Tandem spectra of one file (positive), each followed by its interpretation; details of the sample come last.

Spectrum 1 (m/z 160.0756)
{"peakList": [[98.0600, 1], [103.0540, 2, "C8H7+ loss of C2H3NO"], [105.0698, 3, "C8H9+ loss of C2HNO"], [117.0572, 6, "C8H7N+•"], [118.0655, 2, "C8H8N+ loss of C2H2O"], [130.0650, 22, "C9H8N+ loss of CH2O"], [132.0807, 33, "C9H10N+ loss of CO"], [132.9695, 2], [133.0842, 2], [145.0521, 9, "C9H7NO+•"], [148.0756, 24], [150.9801, 2], [158.0712, 7], [160.0757, 100]]}
ID: Ion formula C10H10NO+; adduct and structure open. Estimated probability 1.00. Retention time: 222 s.

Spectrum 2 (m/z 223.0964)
{"peakList": [[93.0699, 5, "C7H9+"], [95.0491, 6, "C6H7O+"], [95.0854, 4, "C7H11+"], [105.0698, 6, "C8H9+"], [121.0648, 94, "C8H9O+"], [133.0648, 9, "C9H9O+ loss of C3H6O3"], [135.0804, 9, "C9H11O+ loss of C3H4O3"], [149.0962, 5, "C10H13O+ loss of C2H2O3"], [161.0597, 10, "C10H9O2+ loss of C2H6O2"], [163.0754, 32, "C10H11O2+ loss of C2H4O2"], [177.0910, 18, "C11H13O2+ loss of CH2O2"], [179.0703, 22, "C10H11O3+ loss of C2H4O"], [181.0859, 100, "C10H13O3+ loss of C2H2O"], [182.0893, 5], [223.0967, 6, "precursor"]]}
ID: Ion formula C12H15O4+; adduct and structure open. Estimated probability 1.00. Retention time: 222 s.

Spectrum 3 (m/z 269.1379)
{"peakList": [[79.0544, 45, "C6H7+"], [81.0700, 62, "C6H9+"], [91.0542, 54, "C7H7+"], [93.0699, 50, "C7H9+"], [95.0855, 53, "C7H11+"], [105.0698, 51, "C8H9+"], [107.0492, 34, "C7H7O+"], [119.0856, 34, "C9H11+"], [121.1012, 32, "C9H13+"], [131.0855, 66, "C10H11+"], [133.0648, 38, "C9H9O+"], [145.1011, 99, "C11H13+"], [159.1169, 39, "C12H15+"], [169.1011, 60, "C13H13+"], [173.0962, 68, "C12H13O+ loss of C2H8O4"], [187.1117, 100, "C13H15O+ loss of CH6O4"], [191.1065, 71, "C12H15O2+ loss of C2H6O3"], [205.1225, 44, "C13H17O2+ loss of CH2O2 + H2O"], [215.1069, 83, "C14H15O2+ loss of 3 H2O"], [223.1329, 95, "C13H19O3+ loss of CH2O2"], [233.1174, 88, "C14H17O3+ loss of 2 H2O"], [251.1279, 41, "C14H19O4+ loss of H2O"]]}
ID: Ion formula C14H21O5+; adduct and structure open. Estimated probability 1.00. Retention time: 223 s.

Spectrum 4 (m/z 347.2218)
{"peakList": [[81.0700, 18, "C6H9+"], [85.0285, 50, "C4H5O2+"], [93.0699, 23, "C7H9+"], [95.0855, 20, "C7H11+"], [107.0854, 18, "C8H11+"], [119.0855, 16, "C9H11+"], [121.1011, 38, "C9H13+"], [135.1167, 29, "C10H15+"], [139.1117, 14, "C9H15O+"], [145.1014, 21, "C11H13+"], [149.1326, 19, "C11H17+"], [152.0320, 20], [163.1118, 36, "C11H15O+"], [181.1223, 19, "C11H17O2+"], [191.1069, 21, "C12H15O2+"], [209.1172, 23, "C12H17O3+"], [227.1277, 100, "C12H19O4+"], [245.1382, 40], [311.1476, 15], [311.2001, 14, "C21H27O2+ loss of 2 H2O"], [329.2107, 30, "C21H29O3+ loss of H2O"], [347.2221, 57, "precursor"]]}
ID: Ion formula C21H31O4+; adduct and structure open. Estimated probability 1.00. Retention time: 224 s.
Ranked candidates for C21H32O5 [M+H-H2O]+: Tetrahydrocortisone, CC12CCC(O)CC1CCC1C2C(=O)CC2(C)C1CCC2(O)C(=O)CO 10%; something else 90%

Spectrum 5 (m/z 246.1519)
{"peakList": [[61.0111, 7, "C2H5S+"], [67.0546, 14, "C5H7+"], [69.0702, 7, "C5H9+"], [81.0700, 14, "C6H9+"], [91.0542, 8, "C7H7+"], [93.0699, 6, "C7H9+"], [105.0699, 9, "C8H9+"], [107.0855, 24, "C8H11+"], [109.1012, 100, "C8H13+"], [123.1167, 10, "C9H15+"], [133.1012, 37, "C10H13+"], [141.0732, 6, "C8H13S+"], [151.1118, 16, "C10H15O+ loss of C2H9NOS"], [163.0027, 12], [229.1256, 36, "C12H21O2S+ loss of NH3"]]}
ID: Ion formula C12H24NO2S+; adduct and structure open. Estimated probability 0.97. Retention time: 224 s.

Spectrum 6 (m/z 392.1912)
{"peakList": [[57.0703, 5, "C4H9+"], [71.0858, 7, "C5H11+"], [81.0700, 6, "C6H9+"], [95.0855, 8, "C7H11+"], [107.0856, 5, "C8H11+"], [111.0440, 22, "C6H7O2+"], [125.0595, 5, "C7H9O2+"], [135.1167, 11, "C10H15+"], [137.1322, 6, "C10H17+"], [145.1011, 5, "C11H13+"], [149.0233, 38, "C8H5O3+"], [150.0266, 6], [163.1117, 11, "C11H15O+"], [181.1223, 100, "C11H17O2+"], [182.1257, 5], [195.1376, 5, "C12H19O2+"]]}
ID: C17H30NO9+; most likely C17H26O9 as [M+NH4]+. No structure assigned. Estimated probability 0.96. Retention time: 225 s.

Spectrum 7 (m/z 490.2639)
{"peakList": [[60.0812, 7, "C3H10N+"], [69.0701, 5, "C5H9+"], [73.0286, 4, "C3H5O2+"], [85.0285, 100, "C4H5O2+"], [153.1274, 15, "C10H17O+"], [157.0495, 9, "C7H9O4+"], [171.1379, 4, "C10H19O2+"], [255.1588, 30, "C14H23O4+"], [314.1753, 17], [314.2315, 84, "C17H32NO4+"], [315.2354, 7], [490.2636, 16, "precursor"]]}
ID: Ion formula C23H40NO10+; adduct and structure open. Estimated probability 0.94. Retention time: 227 s.

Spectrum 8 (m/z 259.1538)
{"peakList": [[67.0545, 19, "C5H7+"], [79.0544, 12, "C6H7+"], [81.0700, 24, "C6H9+"], [93.0699, 21, "C7H9+"], [95.0854, 28, "C7H11+"], [107.0854, 16, "C8H11+"], [119.0854, 11, "C9H11+"], [121.1011, 32, "C9H13+"], [135.1167, 85, "C10H15+"], [139.1117, 13, "C9H15O+"], [145.1010, 18, "C11H13+"], [159.1169, 13, "C12H15+"], [163.1117, 37, "C11H15O+ loss of C2H8O4"], [181.1222, 100, "C11H17O2+ loss of C2H6O3"], [187.1116, 20, "C13H15O+ loss of H8O4"], [187.1480, 15], [199.1327, 35, "C11H19O3+ loss of C2H4O2"], [205.1223, 28, "C13H17O2+ loss of 3 H2O"], [205.1588, 11], [223.1330, 27, "C13H19O3+ loss of 2 H2O"], [223.1686, 15], [241.1432, 27, "C13H21O4+ loss of H2O"]]}
ID: C13H23O5+; most likely C13H22O5 as [M+H]+. No structure assigned. Estimated probability 0.97. Retention time: 228 s.
Ranked candidates for C13H22O5 [M+H]+: 7-[(2R,5R)-5-(carboxymethyl)oxolan-2-yl]heptanoic acid, O=C(O)CCCCCCC1CCC(CC(=O)O)O1 38%; something else 62%

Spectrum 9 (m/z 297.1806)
{"peakList": [[61.0400, 73], [81.0700, 9, "C6H9+"], [83.0605, 11, "C4H7N2+"], [84.0444, 21, "C4H6NO+"], [93.0698, 9, "C7H9+"], [101.0708, 11, "C4H9N2O+"], [105.0699, 8, "C8H9+"], [107.0855, 11, "C8H11+"], [109.1012, 14, "C8H13+"], [129.0658, 38, "C5H9N2O2+"], [130.0499, 100, "C5H8NO3+"], [133.1011, 30, "C10H13+"], [147.0764, 52, "C5H11N2O3+"], [151.1117, 22, "C10H15O+"], [165.0910, 49, "C10H13O2+"], [166.0948, 9], [168.1382, 10, "C10H18NO+"], [233.1533, 8], [243.1376, 7], [261.1484, 10], [279.1579, 14], [297.1793, 24, "precursor"]]}
ID: Best ion formula, uncertain: C15H25N2O4+. Estimated probability 0.77. Retention time: 229 s.

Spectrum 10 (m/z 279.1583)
{"peakList": [[81.0700, 9, "C6H9+"], [86.0965, 22], [93.0699, 6, "C7H9+"], [95.0854, 7, "C7H11+"], [105.0699, 6, "C8H9+"], [107.0856, 6, "C8H11+"], [119.0854, 8, "C9H11+"], [133.1013, 6, "C10H13+"], [135.0803, 7, "C9H11O+"], [145.1016, 5, "C11H13+"], [147.0440, 19, "C9H7O2+"], [165.0910, 100, "C10H13O2+"], [166.0947, 5], [173.1320, 7, "C13H17+"], [197.1323, 5, "C15H17+ loss of CH6O4"], [201.1274, 6, "C14H17O+ loss of C2H6O3"], [215.1432, 6, "C15H19O+ loss of CH2O2 + H2O"], [219.1380, 6, "C14H19O2+ loss of C2H4O2"], [233.1532, 5, "C15H21O2+ loss of CH2O2"], [243.1376, 6, "C16H19O2+ loss of 2 H2O"], [261.1482, 9, "C16H21O3+ loss of H2O"], [279.1545, 16]]}
ID: Formula C16H22O4 ([M+H]+), rings plus double bonds: 6. No structure assigned. Retention time: 229 s.

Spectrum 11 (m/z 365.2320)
{"peakList": [[81.0700, 13, "C6H9+"], [93.0699, 13, "C7H9+"], [95.0854, 14, "C7H11+"], [107.0855, 14, "C8H11+"], [121.1011, 11, "C9H13+"], [133.1010, 11, "C10H13+"], [135.1168, 11, "C10H15+"], [147.1168, 15, "C11H15+"], [149.1324, 39, "C11H17+"], [161.0960, 12, "C11H13O+"], [175.1116, 12, "C12H15O+"], [225.1638, 17], [243.1741, 20, "C17H23O+"], [253.1947, 14, "C19H25+"], [269.1895, 24, "C19H25O+ loss of C2H8O4"], [271.2051, 15, "C19H27O+ loss of C2H6O4"], [293.1896, 15, "C21H25O+ loss of H8O4"], [299.1997, 24, "C20H27O2+ loss of CH6O3"], [311.1997, 41, "C21H27O2+ loss of 3 H2O"], [317.2105, 11, "C20H29O3+ loss of CH4O2"], [329.2106, 100, "C21H29O3+ loss of 2 H2O"], [347.2215, 70, "C21H31O4+ loss of H2O"]]}
ID: Ion formula C21H33O5+; adduct and structure open. Class: Steroids and steroid derivatives. Estimated probability 1.00. Retention time: 230 s.

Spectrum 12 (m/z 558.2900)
{"peakList": [[85.0285, 9, "C4H5O2+"], [141.0181, 8, "C6H5O4+"], [149.1324, 11, "C11H17+"], [182.0495, 15], [194.0494, 9], [243.1738, 6, "C17H23O+"], [250.1117, 31], [269.1893, 8, "C19H25O+"], [271.2055, 7, "C19H27O+"], [293.1887, 6, "C21H25O+"], [299.1999, 12, "C20H27O2+"], [311.1996, 19], [317.2109, 6, "C20H29O3+"], [329.2107, 66, "C21H29O3+"], [330.2137, 5], [347.2216, 100, "C21H31O4+"], [348.2256, 9], [365.2320, 29, "C21H33O5+"]]}
ID: C27H44NO11+; most likely C27H40O11 as [M+NH4]+. No structure assigned. Class: Steroids and steroid derivatives. Estimated probability 0.98. Retention time: 230 s.
Ranked candidates for C27H40O11 [M+NH4]+: CC12CCC(OC3OC(C(=O)O)C(O)C(O)C3O)CC1CCC1C2C(=O)CC2(C)C1CCC2(O)C(=O)CO 30%; CC12CCC(O)CC1CCC1C2C(=O)CC2(C)C1CCC2(O)C(=O)COC1OC(C(=O)O)C(O)C(O)C1O 19%; something else 51%

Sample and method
Species: Homo sapiens
Acquired on: Q Exactive
Preparation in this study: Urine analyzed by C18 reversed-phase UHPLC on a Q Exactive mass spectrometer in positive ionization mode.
This injection: material: urine; method: C18 RP-UHPLC positive mode, Q Exactive; clinical group: healthy
Project: SEED Grants - - Urine
Keywords: GNPS, Urine, SEED Grants, Metabolomics
